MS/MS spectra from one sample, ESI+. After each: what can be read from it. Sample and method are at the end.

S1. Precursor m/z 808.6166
> 30 %: [184.073 [C5H15NO4P+],590.318]
≤ 5 %: [124.999,159.118,167.950,185.077,219.172,264.268 [C18H34N+],497.539]
Assignment: The ion is C47H87NO7P+. RT 42.8 min.

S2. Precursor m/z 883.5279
> 30 %: [311.236 [C22H31O+],312.239,313.272 [C19H37O3+],314.276,367.260 [C18H40O5P+],368.264,624.503,797.503]
5–30 %: [293.225 [C22H29+],294.228]
Assignment: Lipid PI 38:6 (C47H79O13P, [M+H]+); chains and positions are not fixed. RT 42.9 min.

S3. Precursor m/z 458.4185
> 30 %: [174.148 [C9H20NO2+],325.309 [C21H41O2+ (loss of C6H15NO2)],458.419 [C27H56NO4+ (precursor)]]
5–30 %: [156.138 [C9H18NO+]]
≤ 5 %: [98.096,116.107,440.409 [C27H54NO3+ (loss of H2O)]]
Assignment: C27H56NO4+; most likely C27H55NO4 as [M+H]+. No structure assigned. Class: Fatty Acyls. RT 43.2 min.
Ranked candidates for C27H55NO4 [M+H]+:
- CCCCCCCCCCCCCCCCCC(=O)OC(C)CN(CC(C)O)CC(C)O (in silico): 0.10
- other: 0.90

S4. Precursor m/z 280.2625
> 30 %: [245.226 [C18H29+ (loss of H2O + NH3)],263.236 [C18H31O+ (loss of NH3)],280.263 [C18H34NO+ (precursor)]]
5–30 %: [95.085 [C7H11+ (loss of C11H23NO)],109.101 [C8H13+ (loss of C10H21NO)],114.091 [C6H12NO+ (loss of C12H22)],123.117 [C9H15+ (loss of C9H19NO)],128.107 [C7H14NO+ (loss of C11H20)],149.132 [C11H17+ (loss of C7H17NO)],165.163 [C12H21+ (loss of C6H13NO)]]
Assignment: The ion is C18H34NO+. Class: Fatty Acyls. RT 43.3 min.

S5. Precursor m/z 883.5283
> 30 %: [311.236 [C22H31O+],313.273 [C19H37O3+],367.260 [C18H40O5P+],623.498 [C34H72O7P+]]
5–30 %: [213.163 [C16H21+],269.226 [C20H29+],283.019,293.225,385.273 [C25H37O3+],698.522 [C40H75O7P+•]]
Assignment: Lipid PI 38:6 (C47H79O13P, [M+H]+); chains and positions are not fixed. RT 43.5 min.

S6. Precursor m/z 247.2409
> 30 %: [135.117 [C10H15+ (loss of C8H16)],247.241 [C18H31+ (precursor)]]
5–30 %: [95.085 [C7H11+ (loss of C11H20)],107.085 [C8H11+ (loss of C10H20)],109.101 [C8H13+ (loss of C10H18)],121.101 [C9H13+ (loss of C9H18)],149.132 [C11H17+ (loss of C7H14)],163.148 [C12H19+ (loss of C6H12)],177.163 [C13H21+ (loss of C5H10)],191.179 [C14H23+ (loss of C4H8)]]
Assignment: The ion is C18H31+. RT 43.6 min.

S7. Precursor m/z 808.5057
> 30 %: [184.073,808.512 [C44H75NO10P+ (precursor)]]
5–30 %: [152.006,313.273 [C19H37O3+],370.172,371.175 [C22H28O3P+],372.178,589.342,590.344 [C29H53NO9P+],623.501]
Assignment: [M+H]+ of PS 38:6, C44H74NO10P (rule-based lipid annotation). RT 43.8 min.

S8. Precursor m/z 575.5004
> 30 %: [95.085 [C7H11+],109.101 [C8H13+],123.116 [C9H15+],575.502 [C37H67O4+ (precursor)]]
5–30 %: [93.070 [C7H9+],97.101 [C7H13+],121.101 [C9H13+],137.132 [C10H17+],239.236 [C16H31O+],263.236 [C18H31O+]]
Assignment: The ion is C37H67O4+. Class: Glycerolipids. RT 44.7 min.

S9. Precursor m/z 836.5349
> 30 %: [184.073,651.529]
5–30 %: [91.054 [C7H7+],93.070 [C7H9+],95.085 [C7H11+],109.101 [C8H13+],121.101 [C9H13+],131.085 [C10H11+],145.100 [C11H13+],341.304 [C21H41O3+]]
Assignment: Lipid: PS 40:6 (C46H78NO10P, [M+H]+). Only the total of carbons and double bonds is known. RT 44.7 min.

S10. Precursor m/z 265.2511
> 30 %: [265.252 [C18H33O+ (precursor)]]
5–30 %: [95.085 [C7H11+ (loss of C11H22O)],97.101 [C7H13+ (loss of C11H20O)],109.101 [C8H13+ (loss of C10H20O)],111.080 [C7H11O+ (loss of C11H22)],111.117 [C8H15+ (loss of C10H18O)],121.101 [C9H13+ (loss of C9H20O)],135.116 [C10H15+ (loss of C8H18O)],149.132 [C11H17+ (loss of C7H16O)],247.241 [C18H31+ (loss of H2O)]]
Assignment: The ion is C18H33O+. Class: Fatty Acyls. RT 45.0 min.

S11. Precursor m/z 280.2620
> 30 %: [245.226 [C18H29+ (loss of H2O + NH3)],263.236 [C18H31O+ (loss of NH3)],280.263 [C18H34NO+ (precursor)]]
5–30 %: [95.085 [C7H11+ (loss of C11H23NO)],109.101 [C8H13+ (loss of C10H21NO)],123.117 [C9H15+ (loss of C9H19NO)],149.132 [C11H17+ (loss of C7H17NO)],165.163 [C12H21+ (loss of C6H13NO)],179.179 [C13H23+ (loss of C5H11NO)]]
≤ 5 %: [128.107 [C7H14NO+ (loss of C11H20)]]
Assignment: The ion is C18H34NO+. Class: Fatty Acyls. RT 45.4 min.

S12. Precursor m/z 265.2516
> 30 %: [265.252 [C18H33O+ (precursor)]]
5–30 %: [95.085 [C7H11+ (loss of C11H22O)],97.101 [C7H13+ (loss of C11H20O)],109.101 [C8H13+ (loss of C10H20O)],111.080 [C7H11O+ (loss of C11H22)],111.117 [C8H15+ (loss of C10H18O)],121.101 [C9H13+ (loss of C9H20O)],135.117 [C10H15+ (loss of C8H18O)],149.132 [C11H17+ (loss of C7H16O)],247.242 [C18H31+ (loss of H2O)]]
Assignment: The ion is C18H33O+. Class: Fatty Acyls. RT 46.3 min.

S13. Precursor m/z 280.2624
> 30 %: [245.226 [C18H29+ (loss of H2O + NH3)],263.236 [C18H31O+ (loss of NH3)],280.263 [C18H34NO+ (precursor)]]
5–30 %: [95.085 [C7H11+ (loss of C11H23NO)],109.101 [C8H13+ (loss of C10H21NO)],123.117 [C9H15+ (loss of C9H19NO)],128.107 [C7H14NO+ (loss of C11H20)],135.116 [C10H15+ (loss of C8H19NO)],149.132 [C11H17+ (loss of C7H17NO)],165.163 [C12H21+ (loss of C6H13NO)]]
Assignment: The ion is C18H34NO+. Class: Fatty Acyls. RT 46.5 min.

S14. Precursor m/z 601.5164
> 30 %: [93.070 [C7H9+],95.085 [C7H11+],107.085 [C8H11+],109.101 [C8H13+],121.101 [C9H13+],123.116 [C9H15+],163.148 [C12H19+],601.517 [C39H69O4+ (precursor)]]
5–30 %: [97.101 [C7H13+],135.116 [C10H15+]]
Assignment: C39H69O4+; most likely C39H70O5 as [M+H-H2O]+. No structure assigned. Class: Glycerolipids. RT 46.7 min.

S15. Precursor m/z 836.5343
> 30 %: [95.086 [C7H11+],184.073 [C5H15NO4P+]]
5–30 %: [91.054 [C7H7+],93.070 [C7H9+],105.070 [C8H9+],117.070 [C9H9+],121.101 [C9H13+],131.085 [C10H11+],341.308 [C24H39N+•],651.524]
Assignment: C46H79NO10P+; most likely C46H78NO10P as [M+H]+. No structure assigned. RT 46.8 min.

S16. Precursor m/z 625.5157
> 30 %: [91.054 [C7H7+],95.085 [C7H11+],109.101 [C8H13+],119.085 [C9H11+],131.085 [C10H11+],341.304 [C21H41O3+],625.517 [C41H69O4+ (precursor)]]
5–30 %: [93.070 [C7H9+],105.070 [C8H9+],117.070 [C9H9+]]
Assignment: C41H69O4+; most likely C41H70O5 as [M+H-H2O]+. No structure assigned. RT 47.1 min.

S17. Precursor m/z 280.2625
> 30 %: [245.226 [C18H29+ (loss of H2O + NH3)],263.236 [C18H31O+ (loss of NH3)],280.263 [C18H34NO+ (precursor)]]
5–30 %: [95.085 [C7H11+ (loss of C11H23NO)],109.101 [C8H13+ (loss of C10H21NO)],123.117 [C9H15+ (loss of C9H19NO)],128.107 [C7H14NO+ (loss of C11H20)],135.117 [C10H15+ (loss of C8H19NO)],165.163 [C12H21+ (loss of C6H13NO)],179.179 [C13H23+ (loss of C5H11NO)]]
Assignment: The ion is C18H34NO+. Class: Fatty Acyls. RT 47.6 min.

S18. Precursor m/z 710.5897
> 30 %: [264.268 [C18H34N+]]
5–30 %: [252.268 [C17H34N+],282.279 [C18H36NO+]]
≤ 5 %: [284.294,530.529,532.544,548.540]
Assignment: C42H80NO7+; most likely C42H81NO8 as [M+H-H2O]+. No structure assigned. Class: Sphingolipids. RT 48.4 min.

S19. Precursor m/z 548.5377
> 30 %: [264.268 [C18H34N+]]
5–30 %: [252.268 [C17H34N+],282.279 [C18H36NO+]]
≤ 5 %: [284.294]
Assignment: Cer 18:1;O2/18:0, C36H71NO3, [M+H-H2O]+; ceramide by its class-specific fragments. RT 48.4 min.

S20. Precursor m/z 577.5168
> 30 %: [95.085 [C7H11+],109.101 [C8H13+],577.519 [C37H69O4+ (precursor)]]
5–30 %: [97.101 [C7H13+],111.117 [C8H15+],121.101 [C9H13+],123.117 [C9H15+],135.117 [C10H15+],239.237 [C16H31O+],265.252 [C18H33O+]]
Assignment: The ion is C37H69O4+. Class: Glycerolipids. RT 48.6 min.

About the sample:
Source: Mus musculus
Instrument: LTQ Orbitrap Velos
Treatment: wild-type West Nile virus
Extract: MPLEx chloroform/methanol, lipid phase
Method: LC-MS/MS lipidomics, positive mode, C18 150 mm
Material: brain cortex
Time: 6 days
Strain: C57BL/6J
Dataset: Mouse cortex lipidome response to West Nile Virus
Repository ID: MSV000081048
